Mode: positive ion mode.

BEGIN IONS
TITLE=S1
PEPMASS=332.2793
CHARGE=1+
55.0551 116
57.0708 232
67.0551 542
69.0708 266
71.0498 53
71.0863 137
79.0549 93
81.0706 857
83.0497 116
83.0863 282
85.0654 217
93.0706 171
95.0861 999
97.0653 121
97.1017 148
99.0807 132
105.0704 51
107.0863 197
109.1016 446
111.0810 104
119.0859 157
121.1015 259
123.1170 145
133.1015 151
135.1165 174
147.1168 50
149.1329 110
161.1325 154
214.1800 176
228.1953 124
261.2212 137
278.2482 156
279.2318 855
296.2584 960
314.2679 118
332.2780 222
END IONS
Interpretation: Likely formula C18H37NO4 ([M+H]+, ion C18H38NO4+). Energy setting: 27.5.
Structure candidates for C18H37NO4 [M+H]+, most likely first: 10% NC(=O)CCCCCCCC(O)C(O)CCCCCCCCO (in silico); 90% something else
Assigned peaks: 55.0551 = C4H7+; 57.0708 = C4H9+; 67.0551 = C5H7+; 69.0708 = C5H9+; 71.0498 = C4H7O+; 71.0863 = C5H11+; 79.0549 = C6H7+; 81.0706 = C6H9+; 83.0497 = C5H7O+; 83.0863 = C6H11+; 85.0654 = C5H9O+; 93.0706 = C7H9+; 95.0861 = C7H11+; 97.0653 = C6H9O+; 97.1017 = C7H13+; 99.0807 = C6H11O+; 105.0704 = C8H9+; 107.0863 = C8H11+; 109.1016 = C8H13+; 111.0810 = C7H11O+; 119.0859 = C9H11+; 121.1015 = C9H13+; 123.1170 = C9H15+; 133.1015 = C10H13+; 135.1165 = C10H15+; 147.1168 = C11H15+; 149.1329 = C11H17+; 161.1325 = C12H17+; 214.1800 = C12H24NO2+; 228.1953 = C13H26NO2+; 261.2212 = C18H29O+ loss of H9NO3; 278.2482 = C18H32NO+ loss of 3 H2O; 279.2318 = C18H31O2+ loss of 2 H2O + NH3; 296.2584 = C18H34NO2+ loss of 2 H2O; 332.2780 = C18H38NO4+ precursor

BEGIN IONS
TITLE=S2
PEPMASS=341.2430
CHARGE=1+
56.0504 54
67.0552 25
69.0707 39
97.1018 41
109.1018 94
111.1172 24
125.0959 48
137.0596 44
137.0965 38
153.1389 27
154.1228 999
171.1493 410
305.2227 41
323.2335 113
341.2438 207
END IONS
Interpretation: Likely formula C18H32N2O4 ([M+H]+, ion C18H33N2O4+). Energy setting: 27.5.
Assigned peaks: 56.0504 = C3H6N+; 97.1018 = C7H13+; 109.1018 = C8H13+; 125.0959 = C8H13O+; 137.0596 = C8H9O2+; 154.1228 = C9H16NO+; 171.1493 = C9H19N2O+; 305.2227 = C18H29N2O2+ loss of 2 H2O; 323.2335 = C18H31N2O3+ loss of H2O; 341.2438 = C18H33N2O4+ precursor

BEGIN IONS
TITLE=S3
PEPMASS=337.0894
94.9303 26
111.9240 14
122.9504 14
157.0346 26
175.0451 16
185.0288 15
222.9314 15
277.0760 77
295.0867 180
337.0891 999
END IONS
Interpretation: No confident match or formula. Energy setting: 27.5.

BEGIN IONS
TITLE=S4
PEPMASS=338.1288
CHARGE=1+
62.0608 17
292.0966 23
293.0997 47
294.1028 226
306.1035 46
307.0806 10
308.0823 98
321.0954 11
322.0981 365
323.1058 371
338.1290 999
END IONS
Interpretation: C22H16N3O+ fits the precursor and fragments; [M+H]+ of C22H15N3O. Structure not assigned. Energy setting: 27.5.
Assigned peaks: 294.1028 = C20H12N3+ loss of C2H4O; 306.1035 = C21H12N3+ loss of CH4O; 322.0981 = C21H12N3O+ loss of CH4; 323.1058 = C21H13N3O+•; 338.1290 = C22H16N3O+ precursor

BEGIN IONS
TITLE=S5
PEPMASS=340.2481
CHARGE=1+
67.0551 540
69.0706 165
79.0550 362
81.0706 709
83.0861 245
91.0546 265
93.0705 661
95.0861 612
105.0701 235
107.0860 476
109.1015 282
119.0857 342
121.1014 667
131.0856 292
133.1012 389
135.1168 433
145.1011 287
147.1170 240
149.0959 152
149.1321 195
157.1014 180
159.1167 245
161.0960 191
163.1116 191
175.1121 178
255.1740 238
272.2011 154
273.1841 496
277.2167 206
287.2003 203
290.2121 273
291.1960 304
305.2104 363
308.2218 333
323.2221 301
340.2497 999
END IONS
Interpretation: The ion is C19H34NO4+. Energy setting: 27.5.
Assigned peaks: 67.0551 = C5H7+; 69.0706 = C5H9+; 79.0550 = C6H7+; 81.0706 = C6H9+; 83.0861 = C6H11+; 91.0546 = C7H7+; 93.0705 = C7H9+; 95.0861 = C7H11+; 105.0701 = C8H9+; 107.0860 = C8H11+; 109.1015 = C8H13+; 119.0857 = C9H11+; 121.1014 = C9H13+; 131.0856 = C10H11+; 133.1012 = C10H13+; 135.1168 = C10H15+; 145.1011 = C11H13+; 147.1170 = C11H15+; 149.0959 = C10H13O+; 149.1321 = C11H17+; 157.1014 = C12H13+; 159.1167 = C12H15+; 161.0960 = C11H13O+; 163.1116 = C11H15O+; 175.1121 = C12H15O+; 255.1740 = C18H23O+ loss of CH11NO3; 272.2011 = C18H26NO+ loss of CH8O3; 277.2167 = C18H29O2+ loss of CH5NO2; 287.2003 = C19H27O2+ loss of 2 H2O + NH3; 290.2121 = C18H28NO2+ loss of CH6O2; 291.1960 = C18H27O3+ loss of CH7NO; 308.2218 = C18H30NO3+ loss of CH4O; 323.2221 = C19H31O4+ loss of NH3; 340.2497 = C19H34NO4+ precursor

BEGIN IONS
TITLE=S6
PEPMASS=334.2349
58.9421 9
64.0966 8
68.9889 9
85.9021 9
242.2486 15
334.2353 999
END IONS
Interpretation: Unknown. Energy setting: 27.5.

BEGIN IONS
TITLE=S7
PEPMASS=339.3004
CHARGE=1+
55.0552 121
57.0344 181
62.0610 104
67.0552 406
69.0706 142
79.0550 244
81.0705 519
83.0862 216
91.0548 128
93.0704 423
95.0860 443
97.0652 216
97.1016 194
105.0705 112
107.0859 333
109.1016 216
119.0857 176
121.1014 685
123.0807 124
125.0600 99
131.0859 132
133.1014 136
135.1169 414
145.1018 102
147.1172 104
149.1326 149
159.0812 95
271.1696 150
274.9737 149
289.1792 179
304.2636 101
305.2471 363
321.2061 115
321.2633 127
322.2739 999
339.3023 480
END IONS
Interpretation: Tentative composition C20H39N2O2+. Energy setting: 27.5.
Assigned peaks: 55.0552 = C4H7+; 57.0344 = C3H5O+; 62.0610 = C2H8NO+; 67.0552 = C5H7+; 69.0706 = C5H9+; 79.0550 = C6H7+; 81.0705 = C6H9+; 83.0862 = C6H11+; 91.0548 = C7H7+; 93.0704 = C7H9+; 95.0860 = C7H11+; 97.0652 = C6H9O+; 97.1016 = C7H13+; 105.0705 = C8H9+; 107.0859 = C8H11+; 109.1016 = C8H13+; 119.0857 = C9H11+; 121.1014 = C9H13+; 123.0807 = C8H11O+; 125.0600 = C7H9O2+; 131.0859 = C10H11+; 133.1014 = C10H13+; 135.1169 = C10H15+; 145.1018 = C11H13+; 147.1172 = C11H15+; 149.1326 = C11H17+; 159.0812 = C11H11O+; 304.2636 = C20H34NO+ loss of H2O + NH3; 322.2739 = C20H36NO2+ loss of NH3; 339.3023 = C20H39N2O2+ precursor

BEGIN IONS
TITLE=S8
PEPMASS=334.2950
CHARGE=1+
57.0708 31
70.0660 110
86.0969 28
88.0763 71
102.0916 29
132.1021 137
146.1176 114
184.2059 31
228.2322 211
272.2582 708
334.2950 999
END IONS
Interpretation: The ion is C18H40NO4+. Likely class: Organonitrogen compounds. Energy setting: 27.5.
Assigned peaks: 57.0708 = C4H9+; 70.0660 = C4H8N+; 88.0763 = C4H10NO+; 102.0916 = C5H12NO+; 132.1021 = C6H14NO2+; 146.1176 = C7H16NO2+; 184.2059 = C12H26N+; 228.2322 = C14H30NO+; 272.2582 = C16H34NO2+ loss of C2H6O2; 334.2950 = C18H40NO4+ precursor

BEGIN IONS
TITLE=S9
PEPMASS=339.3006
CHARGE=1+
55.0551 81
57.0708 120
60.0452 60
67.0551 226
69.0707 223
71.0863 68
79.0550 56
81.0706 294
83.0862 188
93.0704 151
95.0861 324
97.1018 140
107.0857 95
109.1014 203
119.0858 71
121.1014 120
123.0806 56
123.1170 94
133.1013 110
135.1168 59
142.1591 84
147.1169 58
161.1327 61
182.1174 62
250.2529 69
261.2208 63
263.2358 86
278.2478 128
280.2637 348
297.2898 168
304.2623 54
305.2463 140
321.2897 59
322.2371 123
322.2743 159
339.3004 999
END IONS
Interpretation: The ion is C20H39N2O2+. Energy setting: 27.5.
Assigned peaks: 55.0551 = C4H7+; 57.0708 = C4H9+; 60.0452 = C2H6NO+; 67.0551 = C5H7+; 69.0707 = C5H9+; 71.0863 = C5H11+; 79.0550 = C6H7+; 81.0706 = C6H9+; 83.0862 = C6H11+; 93.0704 = C7H9+; 95.0861 = C7H11+; 97.1018 = C7H13+; 107.0857 = C8H11+; 109.1014 = C8H13+; 119.0858 = C9H11+; 121.1014 = C9H13+; 123.0806 = C8H11O+; 123.1170 = C9H15+; 133.1013 = C10H13+; 135.1168 = C10H15+; 142.1591 = C9H20N+; 147.1169 = C11H15+; 161.1327 = C12H17+; 182.1174 = C10H16NO2+; 250.2529 = C17H32N+ loss of C3H7NO2; 261.2208 = C18H29O+ loss of C2H10N2O; 278.2478 = C18H32NO+ loss of C2H7NO; 280.2637 = C18H34NO+ loss of C2H5NO; 297.2898 = C18H37N2O+ loss of C2H2O; 321.2897 = C20H37N2O+ loss of H2O; 322.2743 = C20H36NO2+ loss of NH3; 339.3004 = C20H39N2O2+ precursor

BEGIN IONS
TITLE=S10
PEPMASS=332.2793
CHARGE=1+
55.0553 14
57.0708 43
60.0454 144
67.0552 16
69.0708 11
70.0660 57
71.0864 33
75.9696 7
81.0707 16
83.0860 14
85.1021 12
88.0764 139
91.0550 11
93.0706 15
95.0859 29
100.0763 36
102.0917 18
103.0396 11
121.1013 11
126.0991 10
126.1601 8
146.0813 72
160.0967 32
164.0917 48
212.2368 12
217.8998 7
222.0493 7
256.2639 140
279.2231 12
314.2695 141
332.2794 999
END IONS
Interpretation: The ion is C18H38NO4+. Energy setting: 27.5.
Assigned peaks: 55.0553 = C4H7+; 57.0708 = C4H9+; 60.0454 = C2H6NO+; 67.0552 = C5H7+; 69.0708 = C5H9+; 70.0660 = C4H8N+; 71.0864 = C5H11+; 81.0707 = C6H9+; 83.0860 = C6H11+; 85.1021 = C6H13+; 88.0764 = C4H10NO+; 91.0550 = C7H7+; 93.0706 = C7H9+; 95.0859 = C7H11+; 100.0763 = C5H10NO+; 102.0917 = C5H12NO+; 103.0396 = C4H7O3+; 121.1013 = C9H13+; 146.0813 = C6H12NO3+; 160.0967 = C7H14NO3+; 164.0917 = C6H14NO4+; 212.2368 = C14H30N+; 256.2639 = C16H34NO+ loss of C2H4O3; 314.2695 = C18H36NO3+ loss of H2O; 332.2794 = C18H38NO4+ precursor

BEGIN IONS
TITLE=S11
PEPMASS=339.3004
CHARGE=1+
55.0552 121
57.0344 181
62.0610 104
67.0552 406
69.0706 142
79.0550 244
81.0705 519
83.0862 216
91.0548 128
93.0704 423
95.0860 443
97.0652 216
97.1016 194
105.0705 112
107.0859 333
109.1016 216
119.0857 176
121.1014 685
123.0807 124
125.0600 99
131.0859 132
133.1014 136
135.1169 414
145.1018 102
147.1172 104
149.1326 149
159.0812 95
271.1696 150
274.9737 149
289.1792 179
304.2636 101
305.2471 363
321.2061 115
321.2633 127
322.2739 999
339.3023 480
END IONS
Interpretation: Tentative composition C20H39N2O2+. Energy setting: 27.5.
Assigned peaks: 55.0552 = C4H7+; 57.0344 = C3H5O+; 62.0610 = C2H8NO+; 67.0552 = C5H7+; 69.0706 = C5H9+; 79.0550 = C6H7+; 81.0705 = C6H9+; 83.0862 = C6H11+; 91.0548 = C7H7+; 93.0704 = C7H9+; 95.0860 = C7H11+; 97.0652 = C6H9O+; 97.1016 = C7H13+; 105.0705 = C8H9+; 107.0859 = C8H11+; 109.1016 = C8H13+; 119.0857 = C9H11+; 121.1014 = C9H13+; 123.0807 = C8H11O+; 125.0600 = C7H9O2+; 131.0859 = C10H11+; 133.1014 = C10H13+; 135.1169 = C10H15+; 145.1018 = C11H13+; 147.1172 = C11H15+; 149.1326 = C11H17+; 159.0812 = C11H11O+; 304.2636 = C20H34NO+ loss of H2O + NH3; 322.2739 = C20H36NO2+ loss of NH3; 339.3023 = C20H39N2O2+ precursor

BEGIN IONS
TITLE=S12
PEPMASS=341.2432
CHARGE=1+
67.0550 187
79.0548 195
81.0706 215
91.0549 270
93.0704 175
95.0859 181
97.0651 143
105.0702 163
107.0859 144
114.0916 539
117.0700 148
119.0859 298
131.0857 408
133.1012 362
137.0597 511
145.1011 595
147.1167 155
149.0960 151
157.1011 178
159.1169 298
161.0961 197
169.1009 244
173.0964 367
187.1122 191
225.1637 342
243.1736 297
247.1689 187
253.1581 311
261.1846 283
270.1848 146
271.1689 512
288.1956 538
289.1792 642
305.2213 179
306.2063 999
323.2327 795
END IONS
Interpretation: Likely formula C18H32N2O4 ([M+H]+, ion C18H33N2O4+). Energy setting: 27.5.
Assigned peaks: 67.0550 = C5H7+; 79.0548 = C6H7+; 81.0706 = C6H9+; 91.0549 = C7H7+; 93.0704 = C7H9+; 95.0859 = C7H11+; 97.0651 = C6H9O+; 105.0702 = C8H9+; 107.0859 = C8H11+; 114.0916 = C6H12NO+; 117.0700 = C9H9+; 119.0859 = C9H11+; 131.0857 = C10H11+; 133.1012 = C10H13+; 137.0597 = C8H9O2+; 145.1011 = C11H13+; 147.1167 = C11H15+; 149.0960 = C10H13O+; 157.1011 = C12H13+; 159.1169 = C12H15+; 161.0961 = C11H13O+; 169.1009 = C13H13+; 173.0964 = C12H13O+; 187.1122 = C13H15O+; 225.1637 = C17H21+; 247.1689 = C16H23O2+ loss of C2H10N2O2; 261.1846 = C17H25O2+ loss of CH8N2O2; 270.1848 = C18H24NO+ loss of H9NO3; 288.1956 = C18H26NO2+ loss of 2 H2O + NH3; 306.2063 = C18H28NO3+ loss of H2O + NH3; 323.2327 = C18H31N2O3+ loss of H2O

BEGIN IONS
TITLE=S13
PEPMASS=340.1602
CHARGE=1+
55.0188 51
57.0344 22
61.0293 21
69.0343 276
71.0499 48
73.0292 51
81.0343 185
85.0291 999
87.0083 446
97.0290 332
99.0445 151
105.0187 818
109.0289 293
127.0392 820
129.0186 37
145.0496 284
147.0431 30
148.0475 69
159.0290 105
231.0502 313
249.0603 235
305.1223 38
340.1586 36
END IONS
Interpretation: Likely formula C13H22O9 ([M+NH4]+, ion C13H26NO9+). Energy setting: 27.5.
Structure candidates for C13H22O9 [M+NH4]+, most likely first: 11% CCCCOC1OC(COC(=O)CC(=O)O)C(O)C(O)C1O (in silico); 3% CC(C)COC1OC(COC(=O)CC(=O)O)C(O)C(O)C1O (in silico); 86% something else
Assigned peaks: 55.0188 = C3H3O+; 69.0343 = C4H5O+; 71.0499 = C4H7O+; 73.0292 = C3H5O2+; 81.0343 = C5H5O+; 85.0291 = C4H5O2+; 87.0083 = C3H3O3+; 97.0290 = C5H5O2+; 99.0445 = C5H7O2+; 105.0187 = C3H5O4+; 109.0289 = C6H5O2+; 127.0392 = C6H7O3+; 145.0496 = C6H9O4+; 159.0290 = C6H7O5+; 340.1586 = C13H26NO9+ precursor

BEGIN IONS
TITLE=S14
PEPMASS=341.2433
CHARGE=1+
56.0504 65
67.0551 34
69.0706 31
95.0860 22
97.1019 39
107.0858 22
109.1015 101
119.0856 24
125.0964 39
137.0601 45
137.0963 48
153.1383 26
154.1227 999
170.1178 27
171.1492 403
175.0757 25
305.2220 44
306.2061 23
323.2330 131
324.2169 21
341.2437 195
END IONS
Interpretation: Likely formula C18H32N2O4 ([M+H]+, ion C18H33N2O4+). Energy setting: 27.5.
Assigned peaks: 56.0504 = C3H6N+; 109.1015 = C8H13+; 137.0601 = C8H9O2+; 137.0963 = C9H13O+; 154.1227 = C9H16NO+; 171.1492 = C9H19N2O+; 305.2220 = C18H29N2O2+ loss of 2 H2O; 323.2330 = C18H31N2O3+ loss of H2O; 341.2437 = C18H33N2O4+ precursor

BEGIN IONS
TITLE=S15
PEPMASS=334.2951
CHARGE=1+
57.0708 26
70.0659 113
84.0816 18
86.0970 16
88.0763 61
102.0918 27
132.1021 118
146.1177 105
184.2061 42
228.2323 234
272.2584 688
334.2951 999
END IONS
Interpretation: The ion is C18H40NO4+. Likely class: Organonitrogen compounds. Energy setting: 27.5.
Assigned peaks: 70.0659 = C4H8N+; 88.0763 = C4H10NO+; 132.1021 = C6H14NO2+; 146.1177 = C7H16NO2+; 184.2061 = C12H26N+; 228.2323 = C14H30NO+; 272.2584 = C16H34NO2+ loss of C2H6O2; 334.2951 = C18H40NO4+ precursor

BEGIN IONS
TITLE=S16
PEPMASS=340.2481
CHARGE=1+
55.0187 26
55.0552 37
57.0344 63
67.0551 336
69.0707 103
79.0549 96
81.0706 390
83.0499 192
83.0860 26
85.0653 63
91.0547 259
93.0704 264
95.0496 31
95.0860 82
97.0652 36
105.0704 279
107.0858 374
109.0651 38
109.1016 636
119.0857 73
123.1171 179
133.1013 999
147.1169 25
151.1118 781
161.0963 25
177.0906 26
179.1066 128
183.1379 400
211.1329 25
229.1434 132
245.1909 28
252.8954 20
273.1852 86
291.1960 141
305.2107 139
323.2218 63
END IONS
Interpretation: The ion is C19H34NO4+. Energy setting: 27.5.
Assigned peaks: 57.0344 = C3H5O+; 67.0551 = C5H7+; 69.0707 = C5H9+; 79.0549 = C6H7+; 81.0706 = C6H9+; 83.0499 = C5H7O+; 85.0653 = C5H9O+; 91.0547 = C7H7+; 93.0704 = C7H9+; 95.0860 = C7H11+; 105.0704 = C8H9+; 107.0858 = C8H11+; 109.1016 = C8H13+; 119.0857 = C9H11+; 123.1171 = C9H15+; 133.1013 = C10H13+; 151.1118 = C10H15O+; 179.1066 = C11H15O2+; 183.1379 = C11H19O2+; 229.1434 = C12H21O4+; 273.1852 = C18H25O2+ loss of CH9NO2; 291.1960 = C18H27O3+ loss of CH7NO; 305.2107 = C19H29O3+ loss of H2O + NH3; 323.2218 = C19H31O4+ loss of NH3

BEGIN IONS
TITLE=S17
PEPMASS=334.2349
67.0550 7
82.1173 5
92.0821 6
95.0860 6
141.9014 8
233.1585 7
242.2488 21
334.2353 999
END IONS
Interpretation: No annotation. Energy setting: 27.5.

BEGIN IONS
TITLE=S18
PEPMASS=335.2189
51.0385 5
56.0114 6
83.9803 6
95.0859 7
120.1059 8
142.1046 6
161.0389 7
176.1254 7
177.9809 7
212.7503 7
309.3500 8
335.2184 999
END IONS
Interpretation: Unassigned. Energy setting: 27.5.

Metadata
Species named by the depositors: Astragalus membranaceus
Acquired on: Q Exactive
Dataset: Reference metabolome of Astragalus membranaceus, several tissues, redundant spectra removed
